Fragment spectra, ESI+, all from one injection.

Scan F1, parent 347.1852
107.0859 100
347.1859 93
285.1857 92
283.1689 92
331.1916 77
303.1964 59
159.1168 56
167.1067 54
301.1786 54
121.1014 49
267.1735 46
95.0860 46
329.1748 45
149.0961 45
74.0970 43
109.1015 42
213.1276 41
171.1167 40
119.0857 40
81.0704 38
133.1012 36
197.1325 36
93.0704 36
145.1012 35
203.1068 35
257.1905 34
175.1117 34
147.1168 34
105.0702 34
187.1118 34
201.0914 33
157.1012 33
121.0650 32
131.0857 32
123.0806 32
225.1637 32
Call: The ion is C20H27O5+. It comes off at 5.2 min.
Annotated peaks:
81.0704 C6H9+
93.0704 C7H9+
95.0860 C7H11+
105.0702 C8H9+
107.0859 C8H11+
109.1015 C8H13+
119.0857 C9H11+
121.0650 C8H9O+
147.1168 C11H15+
157.1012 C12H13+
167.1067 C10H15O2+
171.1167 C13H15+
175.1117 C12H15O+
187.1118 C13H15O+
197.1325 C15H17+
201.0914 C13H13O2+
203.1068 C13H15O2+
213.1276 C15H17O+
225.1637 C17H21+
257.1905 C18H25O+
283.1689 C19H23O2+
285.1857 C19H25O2+
303.1964 C19H27O3+
329.1748 C20H25O4+
347.1859 C20H27O5+ (precursor)

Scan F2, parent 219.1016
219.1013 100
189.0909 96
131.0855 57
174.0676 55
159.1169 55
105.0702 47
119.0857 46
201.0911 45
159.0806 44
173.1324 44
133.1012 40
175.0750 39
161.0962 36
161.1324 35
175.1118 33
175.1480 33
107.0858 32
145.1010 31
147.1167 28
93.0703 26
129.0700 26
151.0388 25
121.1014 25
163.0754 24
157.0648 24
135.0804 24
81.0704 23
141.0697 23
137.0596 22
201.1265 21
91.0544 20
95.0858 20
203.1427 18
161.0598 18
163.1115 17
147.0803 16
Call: The ion is C13H15O3+. It comes off at 5.2 min.
Annotated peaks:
81.0704 C6H9+
91.0544 C7H7+
93.0703 C7H9+
95.0858 C7H11+
105.0702 C8H9+
107.0858 C8H11+
119.0857 C9H11+
129.0700 C10H9+
137.0596 C8H9O2+
141.0697 C11H9+
147.1167 C11H15+
151.0388 C8H7O3+
157.0648 C11H9O+
159.0806 C11H11O+
161.0598 C10H9O2+
161.0962 C11H13O+
163.0754 C10H11O2+
163.1115 C11H15O+
174.0676 C11H10O2+•
175.0750 C11H11O2+
175.1118 C12H15O+
189.0909 C12H13O2+
201.0911 C13H13O2+
219.1013 C13H15O3+ (precursor)

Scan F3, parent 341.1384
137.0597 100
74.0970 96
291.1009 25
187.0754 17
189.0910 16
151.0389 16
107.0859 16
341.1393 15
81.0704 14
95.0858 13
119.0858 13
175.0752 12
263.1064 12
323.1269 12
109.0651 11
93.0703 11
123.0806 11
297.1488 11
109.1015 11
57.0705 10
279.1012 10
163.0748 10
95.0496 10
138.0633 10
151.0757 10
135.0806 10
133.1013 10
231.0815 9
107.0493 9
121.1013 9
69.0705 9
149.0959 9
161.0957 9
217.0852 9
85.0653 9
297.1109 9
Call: The ion is C20H21O5+. It comes off at 5.2 min.
Annotated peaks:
57.0705 C4H9+
69.0705 C5H9+
81.0704 C6H9+
85.0653 C5H9O+
93.0703 C7H9+
95.0496 C6H7O+
95.0858 C7H11+
107.0493 C7H7O+
107.0859 C8H11+
109.0651 C7H9O+
109.1015 C8H13+
119.0858 C9H11+
137.0597 C8H9O2+
151.0389 C8H7O3+
151.0757 C9H11O2+
161.0957 C11H13O+
163.0748 C10H11O2+
175.0752 C11H11O2+
187.0754 C12H11O2+
189.0910 C12H13O2+
231.0815 C17H11O+
263.1064 C18H15O2+
297.1488 C19H21O3+
341.1393 C20H21O5+ (precursor)
Structure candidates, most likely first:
23% pinoresinol, COc1cc(C2OCC3C(c4ccc(O)c(OC)c4)OCC23)ccc1O as [M+H-H2O]+
3% COc1cc(C2OCC3C(c4ccc5c(c4)CO5)OCC23)ccc1O as [M+H]+
74% other

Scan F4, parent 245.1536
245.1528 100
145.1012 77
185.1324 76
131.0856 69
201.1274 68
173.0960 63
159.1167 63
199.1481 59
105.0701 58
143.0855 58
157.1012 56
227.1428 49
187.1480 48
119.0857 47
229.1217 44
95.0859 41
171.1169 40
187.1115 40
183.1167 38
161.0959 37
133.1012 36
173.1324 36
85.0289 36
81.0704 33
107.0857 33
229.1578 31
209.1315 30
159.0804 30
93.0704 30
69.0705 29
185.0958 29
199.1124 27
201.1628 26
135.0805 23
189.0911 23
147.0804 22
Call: The ion is C16H21O2+. It comes off at 5.2 min.
Annotated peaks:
69.0705 C5H9+
81.0704 C6H9+
85.0289 C4H5O2+
93.0704 C7H9+
95.0859 C7H11+
105.0701 C8H9+
107.0857 C8H11+
119.0857 C9H11+
143.0855 C11H11+
157.1012 C12H13+
159.0804 C11H11O+
161.0959 C11H13O+
171.1169 C13H15+
173.0960 C12H13O+
173.1324 C13H17+
183.1167 C14H15+
185.0958 C13H13O+
185.1324 C14H17+
187.1115 C13H15O+
187.1480 C14H19+
189.0911 C12H13O2+
199.1124 C14H15O+
199.1481 C15H19+
201.1274 C14H17O+
227.1428 C16H19O+
245.1528 C16H21O2+ (precursor)

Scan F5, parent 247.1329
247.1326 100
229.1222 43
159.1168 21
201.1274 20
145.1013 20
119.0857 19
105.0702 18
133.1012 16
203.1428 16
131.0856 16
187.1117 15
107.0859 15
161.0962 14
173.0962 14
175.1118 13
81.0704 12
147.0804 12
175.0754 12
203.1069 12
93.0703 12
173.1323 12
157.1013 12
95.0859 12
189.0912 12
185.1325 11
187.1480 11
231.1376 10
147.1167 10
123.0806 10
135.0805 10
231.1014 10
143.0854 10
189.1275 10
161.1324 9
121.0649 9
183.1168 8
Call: The ion is C15H19O3+. It comes off at 5.2 min.
Annotated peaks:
81.0704 C6H9+
93.0703 C7H9+
95.0859 C7H11+
105.0702 C8H9+
107.0859 C8H11+
119.0857 C9H11+
121.0649 C8H9O+
143.0854 C11H11+
147.1167 C11H15+
157.1013 C12H13+
161.0962 C11H13O+
161.1324 C12H17+
173.0962 C12H13O+
173.1323 C13H17+
175.0754 C11H11O2+
175.1118 C12H15O+
183.1168 C14H15+
185.1325 C14H17+
187.1117 C13H15O+
189.0912 C12H13O2+
189.1275 C13H17O+
201.1274 C14H17O+
203.1069 C13H15O2+
203.1428 C14H19O+
229.1222 C15H17O2+
231.1014 C14H15O3+
247.1326 C15H19O3+ (precursor)

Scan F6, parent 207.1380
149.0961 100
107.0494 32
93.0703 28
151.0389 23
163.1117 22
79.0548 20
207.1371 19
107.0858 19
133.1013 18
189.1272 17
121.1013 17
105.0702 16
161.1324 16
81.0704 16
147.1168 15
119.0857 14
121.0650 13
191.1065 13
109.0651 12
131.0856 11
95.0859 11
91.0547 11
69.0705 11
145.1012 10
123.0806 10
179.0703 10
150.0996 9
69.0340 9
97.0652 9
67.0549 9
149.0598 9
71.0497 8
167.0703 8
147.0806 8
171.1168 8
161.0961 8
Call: The ion is C13H19O2+. It comes off at 5.2 min.
Annotated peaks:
67.0549 C5H7+
69.0340 C4H5O+
69.0705 C5H9+
71.0497 C4H7O+
79.0548 C6H7+
81.0704 C6H9+
91.0547 C7H7+
93.0703 C7H9+
95.0859 C7H11+
97.0652 C6H9O+
105.0702 C8H9+
107.0494 C7H7O+
107.0858 C8H11+
109.0651 C7H9O+
119.0857 C9H11+
121.0650 C8H9O+
147.1168 C11H15+
149.0598 C9H9O2+
161.0961 C11H13O+
161.1324 C12H17+
163.1117 C11H15O+
171.1168 C13H15+
189.1272 C13H17O+
191.1065 C12H15O2+
207.1371 C13H19O2+ (precursor)

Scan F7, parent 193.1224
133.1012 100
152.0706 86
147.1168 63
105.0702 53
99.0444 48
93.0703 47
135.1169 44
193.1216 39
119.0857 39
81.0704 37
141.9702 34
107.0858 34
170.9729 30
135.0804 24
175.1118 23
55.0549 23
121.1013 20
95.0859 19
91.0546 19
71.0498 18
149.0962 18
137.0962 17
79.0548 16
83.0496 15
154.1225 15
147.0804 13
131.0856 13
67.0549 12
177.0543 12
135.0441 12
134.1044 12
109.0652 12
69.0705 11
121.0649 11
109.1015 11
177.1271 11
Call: The ion is C12H17O2+. It comes off at 5.2 min.
Annotated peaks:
55.0549 C4H7+
67.0549 C5H7+
69.0705 C5H9+
71.0498 C4H7O+
79.0548 C6H7+
81.0704 C6H9+
83.0496 C5H7O+
91.0546 C7H7+
93.0703 C7H9+
95.0859 C7H11+
99.0444 C5H7O2+
105.0702 C8H9+
107.0858 C8H11+
109.0652 C7H9O+
109.1015 C8H13+
119.0857 C9H11+
121.0649 C8H9O+
135.0441 C8H7O2+
135.1169 C10H15+
137.0962 C9H13O+
147.1168 C11H15+
175.1118 C12H15O+
193.1216 C12H17O2+ (precursor)

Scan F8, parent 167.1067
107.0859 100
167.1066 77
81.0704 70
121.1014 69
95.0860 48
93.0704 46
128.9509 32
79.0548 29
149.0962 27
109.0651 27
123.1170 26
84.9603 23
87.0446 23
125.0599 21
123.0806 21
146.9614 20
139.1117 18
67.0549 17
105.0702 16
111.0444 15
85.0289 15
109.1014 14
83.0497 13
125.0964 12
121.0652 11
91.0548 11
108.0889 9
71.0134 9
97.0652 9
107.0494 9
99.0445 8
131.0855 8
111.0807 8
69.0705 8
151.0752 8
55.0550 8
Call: The ion is C10H15O2+. It comes off at 5.2 min.
Annotated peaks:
55.0550 C4H7+
67.0549 C5H7+
69.0705 C5H9+
71.0134 C3H3O2+
79.0548 C6H7+
81.0704 C6H9+
83.0497 C5H7O+
85.0289 C4H5O2+
87.0446 C4H7O2+
91.0548 C7H7+
93.0704 C7H9+
95.0860 C7H11+
97.0652 C6H9O+
99.0445 C5H7O2+
105.0702 C8H9+
107.0494 C7H7O+
107.0859 C8H11+
109.0651 C7H9O+
109.1014 C8H13+
111.0444 C6H7O2+
111.0807 C7H11O+
121.0652 C8H9O+
123.1170 C9H15+
125.0599 C7H9O2+
125.0964 C8H13O+
139.1117 C9H15O+
151.0752 C9H11O2+
167.1066 C10H15O2+ (precursor)

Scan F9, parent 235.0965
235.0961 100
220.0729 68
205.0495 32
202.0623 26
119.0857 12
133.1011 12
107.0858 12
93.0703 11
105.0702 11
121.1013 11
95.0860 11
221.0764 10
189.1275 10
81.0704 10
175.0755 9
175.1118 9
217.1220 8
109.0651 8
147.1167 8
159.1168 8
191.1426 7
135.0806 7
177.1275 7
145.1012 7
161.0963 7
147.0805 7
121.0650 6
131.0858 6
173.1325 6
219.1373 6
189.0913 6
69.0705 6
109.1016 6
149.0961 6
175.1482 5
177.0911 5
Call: The ion is C13H15O4+. It comes off at 5.2 min.
Annotated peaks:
69.0705 C5H9+
81.0704 C6H9+
93.0703 C7H9+
95.0860 C7H11+
105.0702 C8H9+
107.0858 C8H11+
109.0651 C7H9O+
119.0857 C9H11+
121.0650 C8H9O+
147.1167 C11H15+
161.0963 C11H13O+
175.0755 C11H11O2+
177.0911 C11H13O2+
189.0913 C12H13O2+
202.0623 C12H10O3+•
205.0495 C11H9O4+
220.0729 C12H12O4+•
235.0961 C13H15O4+ (precursor)

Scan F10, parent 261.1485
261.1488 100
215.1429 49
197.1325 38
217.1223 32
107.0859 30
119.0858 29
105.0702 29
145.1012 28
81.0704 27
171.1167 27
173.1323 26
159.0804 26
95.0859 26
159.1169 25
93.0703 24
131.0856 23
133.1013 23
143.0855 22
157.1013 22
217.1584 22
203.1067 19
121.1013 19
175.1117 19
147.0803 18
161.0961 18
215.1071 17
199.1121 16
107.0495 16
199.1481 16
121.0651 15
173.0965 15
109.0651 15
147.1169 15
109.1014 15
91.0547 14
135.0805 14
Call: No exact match. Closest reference: Dihydroartemisinin, CC1CCC2C(C)C(O)OC3OC4(C)CCC1C32OO4 ([M+H-2H2O]+ 249.1485), shifted by +12.0000 (+C). That gives C16H21O3+. The link is tentative. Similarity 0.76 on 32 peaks. It comes off at 5.2 min.
Annotated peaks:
81.0704 C6H9+
91.0547 C7H7+
93.0703 C7H9+
95.0859 C7H11+
105.0702 C8H9+
107.0495 C7H7O+
107.0859 C8H11+
109.0651 C7H9O+
119.0858 C9H11+
121.0651 C8H9O+
143.0855 C11H11+
147.1169 C11H15+
157.1013 C12H13+
159.0804 C11H11O+
161.0961 C11H13O+
171.1167 C13H15+
173.0965 C12H13O+
173.1323 C13H17+
175.1117 C12H15O+
197.1325 C15H17+
203.1067 C13H15O2+
215.1429 C15H19O+
261.1488 C16H21O3+ (precursor)

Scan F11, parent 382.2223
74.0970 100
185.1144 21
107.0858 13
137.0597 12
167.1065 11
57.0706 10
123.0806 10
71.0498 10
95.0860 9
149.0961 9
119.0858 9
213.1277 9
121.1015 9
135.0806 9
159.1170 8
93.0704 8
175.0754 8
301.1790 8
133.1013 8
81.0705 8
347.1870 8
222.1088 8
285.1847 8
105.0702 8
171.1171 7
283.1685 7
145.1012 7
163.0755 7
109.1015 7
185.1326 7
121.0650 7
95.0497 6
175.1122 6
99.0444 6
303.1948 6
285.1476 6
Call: The ion is C20H32NO6+. It comes off at 5.2 min.
Annotated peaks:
57.0706 C4H9+
71.0498 C4H7O+
81.0705 C6H9+
93.0704 C7H9+
95.0497 C6H7O+
95.0860 C7H11+
99.0444 C5H7O2+
105.0702 C8H9+
107.0858 C8H11+
109.1015 C8H13+
119.0858 C9H11+
121.0650 C8H9O+
137.0597 C8H9O2+
163.0755 C10H11O2+
167.1065 C10H15O2+
171.1171 C13H15+
175.0754 C11H11O2+
175.1122 C12H15O+
185.1326 C14H17+
285.1847 C19H25O2+
347.1870 C20H27O5+

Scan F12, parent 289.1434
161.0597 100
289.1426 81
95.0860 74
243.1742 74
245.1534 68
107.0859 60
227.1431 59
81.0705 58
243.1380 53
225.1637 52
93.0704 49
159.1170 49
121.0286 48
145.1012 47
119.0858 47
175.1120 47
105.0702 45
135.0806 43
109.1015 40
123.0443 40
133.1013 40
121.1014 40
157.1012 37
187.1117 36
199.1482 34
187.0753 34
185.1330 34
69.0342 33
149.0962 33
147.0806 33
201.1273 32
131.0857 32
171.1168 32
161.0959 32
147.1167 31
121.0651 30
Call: The ion is C17H21O4+. It comes off at 5.2 min.
Annotated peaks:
69.0342 C4H5O+
81.0705 C6H9+
93.0704 C7H9+
95.0860 C7H11+
105.0702 C8H9+
107.0859 C8H11+
109.1015 C8H13+
119.0858 C9H11+
121.0286 C7H5O2+
121.0651 C8H9O+
123.0443 C7H7O2+
147.1167 C11H15+
157.1012 C12H13+
161.0597 C10H9O2+
161.0959 C11H13O+
171.1168 C13H15+
175.1120 C12H15O+
185.1330 C14H17+
187.0753 C12H11O2+
187.1117 C13H15O+
199.1482 C15H19+
201.1273 C14H17O+
227.1431 C16H19O+
243.1380 C16H19O2+
245.1534 C16H21O2+
289.1426 C17H21O4+ (precursor)

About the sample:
Source given for the study: environmental samples
MS platform: Q Exactive HF
Preparation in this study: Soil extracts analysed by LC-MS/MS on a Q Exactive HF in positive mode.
Material: forest soil
Method: positive mode LC-MS/MS, Q Exactive HF
Setting: forest
Title: Tuebingen Forest Soil Meta-Metabolome
Accession: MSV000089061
